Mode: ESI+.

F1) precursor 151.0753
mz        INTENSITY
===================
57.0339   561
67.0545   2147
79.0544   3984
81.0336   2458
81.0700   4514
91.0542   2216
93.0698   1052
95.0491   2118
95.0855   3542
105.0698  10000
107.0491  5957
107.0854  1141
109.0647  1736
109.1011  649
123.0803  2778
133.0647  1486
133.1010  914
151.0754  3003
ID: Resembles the [M+H]+ spectrum of 2-(hydroxymethyl)benzoic acid (O=C(O)c1ccccc1CO, m/z 153.0546); the precursor differs by +CH2 -O. Ion C9H11O2+, neutral C9H10O2. The link is tentative. It comes off at 320 s.
Annotated peaks: 151.0754 C9H11O2+ precursor; 133.0647 C9H9O+ (H2O lost); 123.0803 C8H11O+ (CO lost); 109.0647 C7H9O+ (C2H2O lost); 107.0854 C8H11+ (CO2 lost); 107.0491 C7H7O+ (C2H4O lost); 105.0698 C8H9+ (CH2O2 lost); 95.0855 C7H11+ (C2O2 lost); 95.0491 C6H7O+ (C3H4O lost); 93.0698 C7H9+ (C2H2O2 lost); 91.0542 C7H7+ (C2H4O2 lost); 81.0700 C6H9+ (C3H2O2 lost); 81.0336 C5H5O+ (C4H6O lost); 79.0544 C6H7+ (C3H4O2 lost); 67.0545 C5H7+ (C4H4O2 lost); 57.0339 C3H5O+ (C6H6O lost)

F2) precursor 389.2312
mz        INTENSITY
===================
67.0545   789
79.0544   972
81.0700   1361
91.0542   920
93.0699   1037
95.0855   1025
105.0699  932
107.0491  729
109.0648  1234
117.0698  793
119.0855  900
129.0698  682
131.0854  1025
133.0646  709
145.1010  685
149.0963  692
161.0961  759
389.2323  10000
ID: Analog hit: Canrenoic acid | CC12CCC(=O)C=C1C=CC1C2CCC2(C)C1CCC2(O)CCC(=O)O | [M+H]+ | delta +30.0106 | +CH2O. Formula C23H32O5, [M+H]+. Treat the relationship as a lead only. It comes off at 309 s.
Annotated peaks: 389.2323 C23H33O5+ precursor; 161.0961 C11H13O+; 149.0963 C10H13O+; 145.1010 C11H13+; 133.0646 C9H9O+; 131.0854 C10H11+; 129.0698 C10H9+; 119.0855 C9H11+; 117.0698 C9H9+; 109.0648 C7H9O+; 107.0491 C7H7O+; 105.0699 C8H9+; 95.0855 C7H11+; 93.0699 C7H9+; 91.0542 C7H7+; 81.0700 C6H9+; 79.0544 C6H7+; 67.0545 C5H7+

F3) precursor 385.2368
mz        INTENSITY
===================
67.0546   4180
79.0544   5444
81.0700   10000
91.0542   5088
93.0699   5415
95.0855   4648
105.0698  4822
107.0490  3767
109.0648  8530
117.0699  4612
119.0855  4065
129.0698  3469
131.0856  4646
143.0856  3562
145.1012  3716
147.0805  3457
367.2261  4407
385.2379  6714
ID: Ion formula C24H33O4+; adduct and structure open. It comes off at 304 s.
Annotated peaks: 385.2379 C24H33O4+ precursor; 367.2261 C24H31O3+ (H2O lost); 147.0805 C10H11O+; 145.1012 C11H13+; 143.0856 C11H11+; 131.0856 C10H11+; 129.0698 C10H9+; 119.0855 C9H11+; 117.0699 C9H9+; 109.0648 C7H9O+; 107.0490 C7H7O+; 105.0698 C8H9+; 95.0855 C7H11+; 93.0699 C7H9+; 91.0542 C7H7+; 81.0700 C6H9+; 79.0544 C6H7+; 67.0546 C5H7+

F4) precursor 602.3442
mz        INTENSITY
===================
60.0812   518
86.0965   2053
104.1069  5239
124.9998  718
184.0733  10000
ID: Ion formula C28H54NNaO9P+; adduct and structure open. This ion alone may not settle the call. It comes off at 293 s.
Annotated peaks: 104.1069 C5H14NO+; 86.0965 C5H12N+; 60.0812 C3H10N+

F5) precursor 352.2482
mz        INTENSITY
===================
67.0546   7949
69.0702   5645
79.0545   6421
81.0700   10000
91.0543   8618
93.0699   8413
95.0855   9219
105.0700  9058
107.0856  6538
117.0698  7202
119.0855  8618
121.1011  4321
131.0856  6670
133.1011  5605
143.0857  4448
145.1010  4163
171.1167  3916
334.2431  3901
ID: Ion formula C20H34NO4+; adduct and structure open. It comes off at 318 s.
Annotated peaks: 171.1167 C13H15+; 145.1010 C11H13+; 143.0857 C11H11+; 133.1011 C10H13+; 131.0856 C10H11+; 121.1011 C9H13+; 119.0855 C9H11+; 117.0698 C9H9+; 107.0856 C8H11+; 105.0700 C8H9+; 95.0855 C7H11+; 93.0699 C7H9+; 91.0543 C7H7+; 81.0700 C6H9+; 79.0545 C6H7+; 69.0702 C5H9+; 67.0546 C5H7+

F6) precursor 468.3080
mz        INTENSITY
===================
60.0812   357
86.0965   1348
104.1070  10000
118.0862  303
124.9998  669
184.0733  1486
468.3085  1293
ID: [M]+ of C22H47NO7P. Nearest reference: LPC 14:0; the fit is partial. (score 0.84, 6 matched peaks). It comes off at 303 s.
Annotated peaks: 468.3085 C22H47NO7P+ precursor; 184.0733 C5H15NO4P+; 124.9998 C2H6O4P+; 104.1070 C5H14NO+; 86.0965 C5H12N+; 60.0812 C3H10N+

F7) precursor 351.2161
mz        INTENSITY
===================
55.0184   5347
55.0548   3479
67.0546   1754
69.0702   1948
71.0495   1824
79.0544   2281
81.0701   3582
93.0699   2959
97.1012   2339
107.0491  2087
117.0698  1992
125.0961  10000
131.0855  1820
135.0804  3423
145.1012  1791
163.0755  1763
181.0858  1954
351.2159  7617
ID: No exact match. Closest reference: FA 18:3;O2 ([M+H-H2O]+ 293.2111), shifted by +58.0055 (+C2H2O2). Ion formula C20H31O5+. The link is tentative. It comes off at 301 s.
Annotated peaks: 351.2159 C20H31O5+ precursor; 181.0858 C10H13O3+; 163.0755 C10H11O2+; 145.1012 C11H13+; 135.0804 C9H11O+; 131.0855 C10H11+; 125.0961 C8H13O+; 117.0698 C9H9+; 107.0491 C7H7O+; 97.1012 C7H13+; 93.0699 C7H9+; 81.0701 C6H9+; 79.0544 C6H7+; 71.0495 C4H7O+; 69.0702 C5H9+; 67.0546 C5H7+; 55.0548 C4H7+; 55.0184 C3H3O+

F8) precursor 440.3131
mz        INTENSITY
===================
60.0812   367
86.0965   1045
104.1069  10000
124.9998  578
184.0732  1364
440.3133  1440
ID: Likely formula C21H46NO6P ([M+H]+, ion C21H47NO6P+). It comes off at 325 s.
Annotated peaks: 440.3133 C21H47NO6P+ precursor; 184.0732 C5H15NO4P+; 124.9998 C2H6O4P+; 104.1069 C5H14NO+; 86.0965 C5H12N+

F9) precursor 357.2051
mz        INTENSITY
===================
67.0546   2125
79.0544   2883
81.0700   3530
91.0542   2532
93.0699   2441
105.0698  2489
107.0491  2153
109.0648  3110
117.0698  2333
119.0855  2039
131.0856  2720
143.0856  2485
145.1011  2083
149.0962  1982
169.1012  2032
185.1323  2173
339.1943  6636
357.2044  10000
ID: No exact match. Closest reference: Plomestane, C#CCC12CCC(=O)C=C1CCC1C3CCC(=O)C3(C)CCC12 ([M+H]+ 311.2006), shifted by +46.0055 (+CH2O2). Formula C22H28O4, [M+H]+. The link is tentative. It comes off at 301 s.
Annotated peaks: 357.2044 C22H29O4+ precursor; 339.1943 C22H27O3+ (H2O lost); 169.1012 C13H13+; 149.0962 C10H13O+; 145.1011 C11H13+; 143.0856 C11H11+; 131.0856 C10H11+; 119.0855 C9H11+; 117.0698 C9H9+; 109.0648 C7H9O+; 107.0491 C7H7O+; 105.0698 C8H9+; 93.0699 C7H9+; 91.0542 C7H7+; 81.0700 C6H9+; 79.0544 C6H7+; 67.0546 C5H7+

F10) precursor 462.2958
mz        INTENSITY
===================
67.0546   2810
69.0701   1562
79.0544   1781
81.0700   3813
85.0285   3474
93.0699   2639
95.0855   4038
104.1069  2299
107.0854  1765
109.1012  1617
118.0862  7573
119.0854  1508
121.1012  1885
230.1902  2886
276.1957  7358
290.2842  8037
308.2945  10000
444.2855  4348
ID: No annotation. It comes off at 311 s.

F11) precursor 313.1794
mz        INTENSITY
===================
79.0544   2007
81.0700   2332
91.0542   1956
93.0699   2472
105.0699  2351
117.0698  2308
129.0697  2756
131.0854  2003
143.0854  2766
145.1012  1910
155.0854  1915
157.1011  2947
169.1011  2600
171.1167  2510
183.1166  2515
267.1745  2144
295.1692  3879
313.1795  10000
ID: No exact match. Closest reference: prostaglandin J2, CCCCCC(O)C=CC1=C(C=CCCCCC(=O)O)CCC1=O ([M+H-H2O]+ 317.2111), shifted by -4.0313 (-H4). That gives C20H25O3+. The scaffold is a hypothesis. It comes off at 295 s.
Annotated peaks: 313.1795 C20H25O3+ precursor; 295.1692 C20H23O2+ (H2O lost); 267.1745 C19H23O+ (CH2O2 lost); 183.1166 C14H15+; 171.1167 C13H15+; 169.1011 C13H13+; 157.1011 C12H13+; 155.0854 C12H11+; 145.1012 C11H13+; 143.0854 C11H11+; 131.0854 C10H11+; 129.0697 C10H9+; 117.0698 C9H9+; 105.0699 C8H9+; 93.0699 C7H9+; 91.0542 C7H7+; 81.0700 C6H9+; 79.0544 C6H7+

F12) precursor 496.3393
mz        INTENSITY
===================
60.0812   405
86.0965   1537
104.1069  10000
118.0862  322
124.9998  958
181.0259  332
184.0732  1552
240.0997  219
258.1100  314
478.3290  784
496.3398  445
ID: C24H50NO7P, seen as [M+H]+: LPC 16:0. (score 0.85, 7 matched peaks). It comes off at 325 s.
Annotated peaks: 496.3398 C24H51NO7P+ precursor; 478.3290 C24H49NO6P+ (H2O lost); 258.1100 C8H21NO6P+; 184.0732 C5H15NO4P+; 124.9998 C2H6O4P+; 104.1069 C5H14NO+; 86.0965 C5H12N+; 60.0812 C3H10N+

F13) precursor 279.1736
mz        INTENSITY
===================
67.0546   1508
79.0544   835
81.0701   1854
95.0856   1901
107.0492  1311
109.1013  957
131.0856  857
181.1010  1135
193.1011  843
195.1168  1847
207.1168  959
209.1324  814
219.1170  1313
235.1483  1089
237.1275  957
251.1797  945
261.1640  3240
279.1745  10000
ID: The ion is best explained as C20H23O+. It comes off at 296 s.
Annotated peaks: 279.1745 C20H23O+ precursor; 261.1640 C20H21+ (H2O lost); 251.1797 C19H23+ (CO lost); 237.1275 C17H17O+ (C3H6 lost); 235.1483 C18H19+ (C2H4O lost); 219.1170 C17H15+ (C3H8O lost); 209.1324 C16H17+ (C4H6O lost); 207.1168 C16H15+ (C4H8O lost); 195.1168 C15H15+ (C5H8O lost); 193.1011 C15H13+ (C5H10O lost); 181.1010 C14H13+ (C6H10O lost); 131.0856 C10H11+; 109.1013 C8H13+; 107.0492 C7H7O+; 95.0856 C7H11+; 81.0701 C6H9+; 79.0544 C6H7+; 67.0546 C5H7+

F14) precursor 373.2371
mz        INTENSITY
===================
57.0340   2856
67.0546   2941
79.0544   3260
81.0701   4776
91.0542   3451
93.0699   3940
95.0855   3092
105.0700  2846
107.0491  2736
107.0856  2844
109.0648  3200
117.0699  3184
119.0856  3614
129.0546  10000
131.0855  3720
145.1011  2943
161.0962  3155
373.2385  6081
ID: Level 3: related to the [M+H]+ ion of Canrenoic acid, CC12CCC(=O)C=C1C=CC1C2CCC2(C)C1CCC2(O)CCC(=O)O, with +CH2 (+14.0157 Da). So [M+H]+ of C23H32O4. Treat the relationship as a lead only. It comes off at 325 s.
Annotated peaks: 373.2385 C23H33O4+ precursor; 161.0962 C11H13O+; 145.1011 C11H13+; 131.0855 C10H11+; 119.0856 C9H11+; 117.0699 C9H9+; 109.0648 C7H9O+; 107.0856 C8H11+; 107.0491 C7H7O+; 105.0700 C8H9+; 95.0855 C7H11+; 93.0699 C7H9+; 91.0542 C7H7+; 81.0701 C6H9+; 79.0544 C6H7+; 67.0546 C5H7+

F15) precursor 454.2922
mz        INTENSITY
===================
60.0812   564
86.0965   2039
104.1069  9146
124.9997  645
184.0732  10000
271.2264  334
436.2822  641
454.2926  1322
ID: Fragments are those of a lysophosphatidylcholine. Mass fits LPC 13:0, C21H44NO7P, as [M+H]+. It comes off at 321 s.
Annotated peaks: 454.2926 C21H45NO7P+ precursor; 436.2822 C21H43NO6P+ (H2O lost); 184.0732 C5H15NO4P+; 124.9997 C2H6O4P+; 104.1069 C5H14NO+; 86.0965 C5H12N+; 60.0812 C3H10N+

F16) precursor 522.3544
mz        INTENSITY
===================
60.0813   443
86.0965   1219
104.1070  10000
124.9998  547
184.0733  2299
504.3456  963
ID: Ion formula C26H53NO7P+; adduct and structure open. It comes off at 303 s.
Annotated peaks: 504.3456 C26H51NO6P+ (H2O lost); 184.0733 C5H15NO4P+; 124.9998 C2H6O4P+; 104.1070 C5H14NO+; 86.0965 C5H12N+; 60.0813 C3H10N+

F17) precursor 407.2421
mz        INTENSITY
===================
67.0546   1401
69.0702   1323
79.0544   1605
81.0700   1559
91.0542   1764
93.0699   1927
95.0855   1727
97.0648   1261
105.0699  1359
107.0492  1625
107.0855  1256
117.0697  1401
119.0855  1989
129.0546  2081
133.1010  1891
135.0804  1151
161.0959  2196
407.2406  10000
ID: Likely formula C23H34O6 ([M+H]+, ion C23H35O6+). It comes off at 303 s.
Annotated peaks: 407.2406 C23H35O6+ precursor; 161.0959 C11H13O+; 135.0804 C9H11O+; 133.1010 C10H13+; 129.0546 C6H9O3+; 119.0855 C9H11+; 117.0697 C9H9+; 107.0855 C8H11+; 107.0492 C7H7O+; 105.0699 C8H9+; 97.0648 C6H9O+; 95.0855 C7H11+; 93.0699 C7H9+; 91.0542 C7H7+; 81.0700 C6H9+; 79.0544 C6H7+; 69.0702 C5H9+; 67.0546 C5H7+

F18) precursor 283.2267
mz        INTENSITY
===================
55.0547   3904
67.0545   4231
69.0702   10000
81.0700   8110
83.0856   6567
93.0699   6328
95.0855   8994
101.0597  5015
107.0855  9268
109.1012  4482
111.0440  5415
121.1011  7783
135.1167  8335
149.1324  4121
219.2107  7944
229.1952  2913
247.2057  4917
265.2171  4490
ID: Ion formula C17H31O3+; adduct and structure open. It comes off at 298 s.
Annotated peaks: 265.2171 C17H29O2+ (H2O lost); 247.2057 C17H27O+ (2 H2O lost); 229.1952 C17H25+ (3 H2O lost); 219.2107 C16H27+ (CH2O2 + H2O lost); 149.1324 C11H17+; 135.1167 C10H15+; 121.1011 C9H13+; 111.0440 C6H7O2+; 109.1012 C8H13+; 107.0855 C8H11+; 101.0597 C5H9O2+; 95.0855 C7H11+; 93.0699 C7H9+; 83.0856 C6H11+; 81.0700 C6H9+; 69.0702 C5H9+; 67.0545 C5H7+; 55.0547 C4H7+

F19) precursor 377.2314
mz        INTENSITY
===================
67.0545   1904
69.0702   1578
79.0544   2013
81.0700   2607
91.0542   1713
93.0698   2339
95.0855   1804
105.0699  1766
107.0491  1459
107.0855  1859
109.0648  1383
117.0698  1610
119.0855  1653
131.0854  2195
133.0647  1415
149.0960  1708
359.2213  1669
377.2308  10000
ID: Level 3: related to the [M+H]+ ion of 7-hydroxy-1,4a-dimethyl-9-oxo-7-propan-2-yl-2,3,4,4b,5,6,10,10a-octahydrophenanthrene-1-carboxylic acid, CC(C)C1(O)C=C2C(=O)CC3C(C)(C(=O)O)CCCC3(C)C2CC1, with +C2H2O (+42.0106 Da). That gives C22H32O5 ([M+H]+). The formula is firmer than the structure. It comes off at 305 s.
Annotated peaks: 377.2308 C22H33O5+ precursor; 149.0960 C10H13O+; 133.0647 C9H9O+; 131.0854 C10H11+; 119.0855 C9H11+; 117.0698 C9H9+; 109.0648 C7H9O+; 107.0855 C8H11+; 107.0491 C7H7O+; 105.0699 C8H9+; 95.0855 C7H11+; 93.0698 C7H9+; 91.0542 C7H7+; 81.0700 C6H9+; 79.0544 C6H7+; 69.0702 C5H9+; 67.0545 C5H7+

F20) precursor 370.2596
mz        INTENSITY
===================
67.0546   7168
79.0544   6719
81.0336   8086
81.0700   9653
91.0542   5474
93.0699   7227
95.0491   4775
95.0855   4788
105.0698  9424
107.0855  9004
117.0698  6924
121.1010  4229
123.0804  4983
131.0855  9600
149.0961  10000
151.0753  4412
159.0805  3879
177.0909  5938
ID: Likely formula C20H32O5 ([M+NH4]+, ion C20H36NO5+). It comes off at 316 s.
Annotated peaks: 177.0909 C11H13O2+; 159.0805 C11H11O+; 151.0753 C9H11O2+; 149.0961 C10H13O+; 131.0855 C10H11+; 123.0804 C8H11O+; 121.1010 C9H13+; 117.0698 C9H9+; 107.0855 C8H11+; 105.0698 C8H9+; 95.0855 C7H11+; 95.0491 C6H7O+; 93.0699 C7H9+; 91.0542 C7H7+; 81.0700 C6H9+; 81.0336 C5H5O+; 79.0544 C6H7+; 67.0546 C5H7+
Chance of each structure for C20H32O5 [M+NH4]+: PGI2, CCCCCC(O)C=CC1C(O)CC2OC(=CCCCC(=O)O)CC21: 0.11; Thromboxane A2, CCCCCC(O)C=CC1OC2CC(O2)C1CC=CCCCC(=O)O: 0.07; none of these: 0.82

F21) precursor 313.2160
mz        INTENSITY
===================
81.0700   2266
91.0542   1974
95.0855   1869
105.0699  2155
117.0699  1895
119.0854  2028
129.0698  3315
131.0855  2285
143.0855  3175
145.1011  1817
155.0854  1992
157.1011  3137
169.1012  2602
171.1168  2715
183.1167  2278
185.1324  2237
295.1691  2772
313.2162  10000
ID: Ion formula C21H29O2+; adduct and structure open. It comes off at 312 s.
Annotated peaks: 313.2162 C21H29O2+ precursor; 185.1324 C14H17+; 183.1167 C14H15+; 171.1168 C13H15+; 169.1012 C13H13+; 157.1011 C12H13+; 155.0854 C12H11+; 145.1011 C11H13+; 143.0855 C11H11+; 131.0855 C10H11+; 129.0698 C10H9+; 119.0854 C9H11+; 117.0699 C9H9+; 105.0699 C8H9+; 95.0855 C7H11+; 91.0542 C7H7+; 81.0700 C6H9+

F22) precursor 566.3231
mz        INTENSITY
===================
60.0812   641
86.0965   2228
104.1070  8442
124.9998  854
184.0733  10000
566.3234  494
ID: Ion formula C28H50NNaO7P+; adduct and structure open. It comes off at 318 s.
Annotated peaks: 566.3234 C28H50NNaO7P+ precursor; 104.1070 C5H14NO+; 86.0965 C5H12N+; 60.0812 C3H10N+

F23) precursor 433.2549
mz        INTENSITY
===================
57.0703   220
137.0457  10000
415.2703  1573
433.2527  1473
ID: No confident match or formula. It comes off at 319 s.

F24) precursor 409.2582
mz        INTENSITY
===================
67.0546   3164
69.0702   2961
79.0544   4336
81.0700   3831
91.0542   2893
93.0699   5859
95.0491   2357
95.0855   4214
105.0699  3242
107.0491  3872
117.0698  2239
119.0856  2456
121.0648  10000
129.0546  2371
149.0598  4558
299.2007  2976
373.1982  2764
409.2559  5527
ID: Unknown. It comes off at 297 s.

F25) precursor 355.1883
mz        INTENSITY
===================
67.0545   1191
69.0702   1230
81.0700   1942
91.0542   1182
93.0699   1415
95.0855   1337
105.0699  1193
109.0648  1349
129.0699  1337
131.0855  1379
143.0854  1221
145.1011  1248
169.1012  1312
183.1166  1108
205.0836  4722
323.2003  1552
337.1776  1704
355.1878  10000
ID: Likely formula C20H28O4 ([M+Na]+, ion C20H28NaO4+). It comes off at 312 s.
Annotated peaks: 355.1878 C20H28NaO4+ precursor; 337.1776 C20H26NaO3+ (H2O lost); 205.0836 C10H14NaO3+; 183.1166 C14H15+; 169.1012 C13H13+; 145.1011 C11H13+; 143.0854 C11H11+; 131.0855 C10H11+; 129.0699 C10H9+; 109.0648 C7H9O+; 105.0699 C8H9+; 95.0855 C7H11+; 93.0699 C7H9+; 91.0542 C7H7+; 81.0700 C6H9+; 69.0702 C5H9+; 67.0545 C5H7+

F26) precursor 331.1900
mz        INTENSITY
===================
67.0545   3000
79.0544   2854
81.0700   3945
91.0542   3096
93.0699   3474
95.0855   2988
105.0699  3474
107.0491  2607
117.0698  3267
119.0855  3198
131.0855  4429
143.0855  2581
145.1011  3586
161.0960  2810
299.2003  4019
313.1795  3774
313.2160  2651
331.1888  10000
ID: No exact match. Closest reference: 7-hydroxy-1,4a-dimethyl-9-oxo-7-propan-2-yl-2,3,4,4b,5,6,10,10a-octahydrophenanthrene-1-carboxylic acid, CC(C)C1(O)C=C2C(=O)CC3C(C)(C(=O)O)CCCC3(C)C2CC1 ([M+H]+ 335.2217), shifted by -4.0313 (-H4). That gives C20H26O4 ([M+H]+). The link is tentative. It comes off at 313 s.
Annotated peaks: 331.1888 C20H27O4+ precursor; 161.0960 C11H13O+; 145.1011 C11H13+; 143.0855 C11H11+; 131.0855 C10H11+; 119.0855 C9H11+; 117.0698 C9H9+; 107.0491 C7H7O+; 105.0699 C8H9+; 95.0855 C7H11+; 93.0699 C7H9+; 91.0542 C7H7+; 81.0700 C6H9+; 79.0544 C6H7+; 67.0545 C5H7+

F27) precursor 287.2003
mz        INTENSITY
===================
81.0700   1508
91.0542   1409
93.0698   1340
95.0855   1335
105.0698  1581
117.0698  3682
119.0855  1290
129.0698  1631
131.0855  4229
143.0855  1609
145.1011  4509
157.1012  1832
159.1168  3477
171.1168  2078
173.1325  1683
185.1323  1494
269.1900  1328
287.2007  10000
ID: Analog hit: FA 20:5;O | [M+H-H2O]+ | delta -14.0157 | -CH2. Ion formula C19H27O2+. The link is tentative. It comes off at 318 s.
Annotated peaks: 287.2007 C19H27O2+ precursor; 269.1900 C19H25O+ (H2O lost); 185.1323 C14H17+; 173.1325 C13H17+; 171.1168 C13H15+; 159.1168 C12H15+; 157.1012 C12H13+; 145.1011 C11H13+; 143.0855 C11H11+; 131.0855 C10H11+; 129.0698 C10H9+; 119.0855 C9H11+; 117.0698 C9H9+; 105.0698 C8H9+; 95.0855 C7H11+; 93.0698 C7H9+; 91.0542 C7H7+; 81.0700 C6H9+

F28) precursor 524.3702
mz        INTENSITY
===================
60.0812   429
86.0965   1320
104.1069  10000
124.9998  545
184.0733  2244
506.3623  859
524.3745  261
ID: Ion formula C26H55NO7P+; adduct and structure open. Class: Glycerophospholipids. It comes off at 309 s.
Annotated peaks: 524.3745 C26H55NO7P+ precursor; 506.3623 C26H53NO6P+ (H2O lost); 184.0733 C5H15NO4P+; 124.9998 C2H6O4P+; 104.1069 C5H14NO+; 86.0965 C5H12N+; 60.0812 C3H10N+

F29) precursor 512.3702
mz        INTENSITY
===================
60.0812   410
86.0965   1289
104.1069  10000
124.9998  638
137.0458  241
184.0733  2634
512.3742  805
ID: Ion formula C25H55NO7P+; adduct and structure open. It comes off at 318 s.
Annotated peaks: 512.3742 C25H55NO7P+ precursor; 184.0733 C5H15NO4P+; 124.9998 C2H6O4P+; 104.1069 C5H14NO+; 86.0965 C5H12N+; 60.0812 C3H10N+

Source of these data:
Source given for the study: environmental samples
MS platform: Q Exactive
Method: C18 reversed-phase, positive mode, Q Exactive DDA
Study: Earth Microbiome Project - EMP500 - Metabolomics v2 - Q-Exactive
